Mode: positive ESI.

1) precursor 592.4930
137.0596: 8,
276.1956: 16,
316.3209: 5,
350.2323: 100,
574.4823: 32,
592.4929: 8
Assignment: Level 4: C36H65NO5 | [M+H]+. Eluted at 597 s.

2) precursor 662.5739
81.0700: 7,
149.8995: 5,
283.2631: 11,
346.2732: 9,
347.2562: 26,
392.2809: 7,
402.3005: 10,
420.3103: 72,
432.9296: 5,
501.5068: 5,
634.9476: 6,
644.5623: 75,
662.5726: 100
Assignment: Level 4: C41H75NO5 | [M+H]+. Eluted at 723 s.

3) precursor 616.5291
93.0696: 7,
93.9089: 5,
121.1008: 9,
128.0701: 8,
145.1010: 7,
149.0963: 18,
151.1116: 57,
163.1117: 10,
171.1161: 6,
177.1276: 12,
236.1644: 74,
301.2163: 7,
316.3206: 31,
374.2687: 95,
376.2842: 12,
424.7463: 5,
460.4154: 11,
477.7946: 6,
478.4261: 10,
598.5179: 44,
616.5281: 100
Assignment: Peaks explained: 374.2687 C23H36NO3+, 236.1644 C14H22NO2+, 151.1116 C10H15O+. Tentative composition C39H70NO4+. Eluted at 662 s.

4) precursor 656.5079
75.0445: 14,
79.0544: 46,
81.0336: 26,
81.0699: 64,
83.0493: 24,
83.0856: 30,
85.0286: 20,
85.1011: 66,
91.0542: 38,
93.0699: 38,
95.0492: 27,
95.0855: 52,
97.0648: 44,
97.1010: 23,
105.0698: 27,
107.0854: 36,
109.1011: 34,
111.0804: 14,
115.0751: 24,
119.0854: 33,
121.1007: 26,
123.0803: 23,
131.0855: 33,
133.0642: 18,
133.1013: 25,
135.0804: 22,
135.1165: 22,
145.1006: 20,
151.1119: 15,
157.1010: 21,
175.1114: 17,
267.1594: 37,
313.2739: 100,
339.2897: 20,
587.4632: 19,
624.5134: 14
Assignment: Fragment formulas: 313.2739 C19H37O3+, 85.1011 C6H13+, 81.0699 C6H9+. Likely formula C37H66O8 ([M+NH4]+, ion C37H70NO8+). Likely class: Fatty Acyls. Eluted at 582 s.
Candidates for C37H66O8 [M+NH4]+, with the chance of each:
0.10 CCCCCCCCCCCCCCCC(=O)OCC(O)COC(=O)CC=CCC1C(O)CC(O)C1C=CC(O)CCCCC
0.07 CCCCCC(O)C=CC1C(O)CC(O)C1CC=CCC(=O)OCC(O)COC(=O)CCCCCCCCCCCCC(C)C
0.05 Bullatalicin, CCCCCCCCCCC(O)C1CCC(C(O)CCC(O)C2CCC(CCCCCCCC(O)CC3=CC(C)OC3=O)O2)O1
0.78 something else

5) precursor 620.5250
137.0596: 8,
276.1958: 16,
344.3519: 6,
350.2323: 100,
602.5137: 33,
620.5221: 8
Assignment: Fragments: 602.5137 C38H68NO4+, 350.2323 C20H32NO4+, 276.1958 C17H26NO2+. Likely formula C38H69NO5 ([M+H]+, ion C38H70NO5+). Eluted at 643 s.

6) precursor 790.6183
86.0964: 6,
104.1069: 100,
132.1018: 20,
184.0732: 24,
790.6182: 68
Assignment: Assigned ions: 132.1018 C6H14NO2+, 104.1069 C5H14NO+, 86.0964 C5H12N+. Composition C47H84NO8+; not identified further. Likely class: Glycerolipids. Eluted at 606 s.

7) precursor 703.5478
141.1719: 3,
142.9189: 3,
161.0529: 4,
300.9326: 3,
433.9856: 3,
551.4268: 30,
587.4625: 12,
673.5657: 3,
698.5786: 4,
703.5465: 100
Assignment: Not annotated. Eluted at 693 s.

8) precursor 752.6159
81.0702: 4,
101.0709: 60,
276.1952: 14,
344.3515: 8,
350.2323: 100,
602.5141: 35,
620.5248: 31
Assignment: No annotation. Eluted at 625 s.

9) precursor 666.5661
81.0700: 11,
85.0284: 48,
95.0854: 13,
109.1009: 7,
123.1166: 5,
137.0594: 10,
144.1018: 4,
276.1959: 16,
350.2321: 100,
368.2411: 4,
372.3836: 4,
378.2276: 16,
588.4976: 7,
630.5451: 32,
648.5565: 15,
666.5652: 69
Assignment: Best formula C40H75NO6 as [M+H]+; not identified further. Eluted at 627 s.

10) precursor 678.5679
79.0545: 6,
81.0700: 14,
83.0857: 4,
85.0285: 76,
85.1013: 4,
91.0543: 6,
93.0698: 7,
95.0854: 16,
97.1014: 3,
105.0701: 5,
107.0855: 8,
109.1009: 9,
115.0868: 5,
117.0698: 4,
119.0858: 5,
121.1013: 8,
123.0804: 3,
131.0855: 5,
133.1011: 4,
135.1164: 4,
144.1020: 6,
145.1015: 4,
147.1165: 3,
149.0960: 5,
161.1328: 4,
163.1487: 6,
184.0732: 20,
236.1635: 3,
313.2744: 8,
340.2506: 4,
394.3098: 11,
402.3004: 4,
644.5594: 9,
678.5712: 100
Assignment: Main product ions: 95.0854 C7H11+, 85.0285 C4H5O2+, 81.0700 C6H9+. Formula only (level 4): ion C41H76NO6+; adduct uncertain. Eluted at 621 s.

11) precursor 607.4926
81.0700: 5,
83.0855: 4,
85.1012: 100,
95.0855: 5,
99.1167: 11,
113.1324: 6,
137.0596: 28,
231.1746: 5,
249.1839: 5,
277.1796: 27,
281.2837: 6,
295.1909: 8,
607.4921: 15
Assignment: Fragments: 277.1796 C17H25O3+, 137.0596 C8H9O2+, 85.1012 C6H13+. Tentative composition C37H67O6+. Eluted at 632 s.

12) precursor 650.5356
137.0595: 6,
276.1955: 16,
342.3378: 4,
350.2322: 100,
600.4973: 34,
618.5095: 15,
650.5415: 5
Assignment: Fragment formulas: 600.4973 C38H66NO4+, 350.2322 C20H32NO4+, 276.1955 C17H26NO2+. Composition C39H72NO6+; not identified further. Eluted at 594 s.

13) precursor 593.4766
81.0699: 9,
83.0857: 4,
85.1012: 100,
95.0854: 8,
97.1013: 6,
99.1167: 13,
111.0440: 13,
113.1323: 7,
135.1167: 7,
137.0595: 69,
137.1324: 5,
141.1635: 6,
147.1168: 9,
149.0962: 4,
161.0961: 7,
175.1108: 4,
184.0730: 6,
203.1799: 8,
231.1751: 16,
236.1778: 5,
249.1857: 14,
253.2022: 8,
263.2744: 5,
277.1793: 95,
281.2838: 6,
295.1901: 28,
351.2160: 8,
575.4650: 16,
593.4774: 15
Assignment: Main product ions: 277.1793 C17H25O3+, 137.0595 C8H9O2+, 85.1012 C6H13+. Likely formula C36H64O6 ([M+H]+, ion C36H65O6+). Eluted at 589 s.

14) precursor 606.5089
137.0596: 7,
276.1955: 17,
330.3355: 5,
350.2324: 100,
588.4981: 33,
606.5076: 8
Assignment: Composition C37H68NO5+; not identified further. Eluted at 622 s.

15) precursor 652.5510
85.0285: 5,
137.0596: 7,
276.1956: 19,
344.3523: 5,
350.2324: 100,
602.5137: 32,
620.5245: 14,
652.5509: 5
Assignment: Composition C39H74NO6+; not identified further. Eluted at 627 s.

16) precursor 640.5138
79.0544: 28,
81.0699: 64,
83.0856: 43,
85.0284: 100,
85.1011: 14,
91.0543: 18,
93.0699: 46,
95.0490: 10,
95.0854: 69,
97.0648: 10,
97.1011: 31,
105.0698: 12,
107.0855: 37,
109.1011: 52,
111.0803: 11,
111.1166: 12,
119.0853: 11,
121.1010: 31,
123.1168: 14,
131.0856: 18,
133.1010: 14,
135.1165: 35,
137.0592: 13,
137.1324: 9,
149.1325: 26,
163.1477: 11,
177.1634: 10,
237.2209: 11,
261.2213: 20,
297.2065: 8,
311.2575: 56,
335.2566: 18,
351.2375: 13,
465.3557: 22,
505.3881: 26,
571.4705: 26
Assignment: Fragment formulas: 311.2575 C19H35O3+, 95.0854 C7H11+, 85.0284 C4H5O2+, 81.0699 C6H9+. Likely formula C37H66O7 ([M+NH4]+, ion C37H70NO7+). Eluted at 598 s.

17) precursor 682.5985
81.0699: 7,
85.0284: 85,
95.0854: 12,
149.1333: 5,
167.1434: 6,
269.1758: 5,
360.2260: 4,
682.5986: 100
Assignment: Fragments: 167.1434 C11H19O+, 95.0854 C7H11+, 85.0284 C4H5O2+, 81.0699 C6H9+. Formula only (level 4): C41H76O6, [M+NH4]+. Eluted at 712 s.

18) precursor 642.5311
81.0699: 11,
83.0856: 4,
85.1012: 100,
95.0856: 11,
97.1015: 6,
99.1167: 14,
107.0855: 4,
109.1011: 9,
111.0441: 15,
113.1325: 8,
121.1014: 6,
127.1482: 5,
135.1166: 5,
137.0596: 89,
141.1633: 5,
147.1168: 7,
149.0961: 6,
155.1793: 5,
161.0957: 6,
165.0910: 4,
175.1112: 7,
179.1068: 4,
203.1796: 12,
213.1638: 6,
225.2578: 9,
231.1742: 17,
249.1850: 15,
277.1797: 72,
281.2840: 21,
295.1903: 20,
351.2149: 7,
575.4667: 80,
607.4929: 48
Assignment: Likely formula C37H68O7 ([M+NH4]+, ion C37H72NO7+). Eluted at 632 s.

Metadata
Organism: Tunicata
Acquired on: 6545 Q-TOF LC/MS
Preparation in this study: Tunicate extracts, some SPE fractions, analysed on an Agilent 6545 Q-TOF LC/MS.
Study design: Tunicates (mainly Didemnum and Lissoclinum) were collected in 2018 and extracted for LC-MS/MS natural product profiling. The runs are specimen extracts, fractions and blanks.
Material: tunicate
Method: Agilent 6545 Q-TOF LC/MS
Project: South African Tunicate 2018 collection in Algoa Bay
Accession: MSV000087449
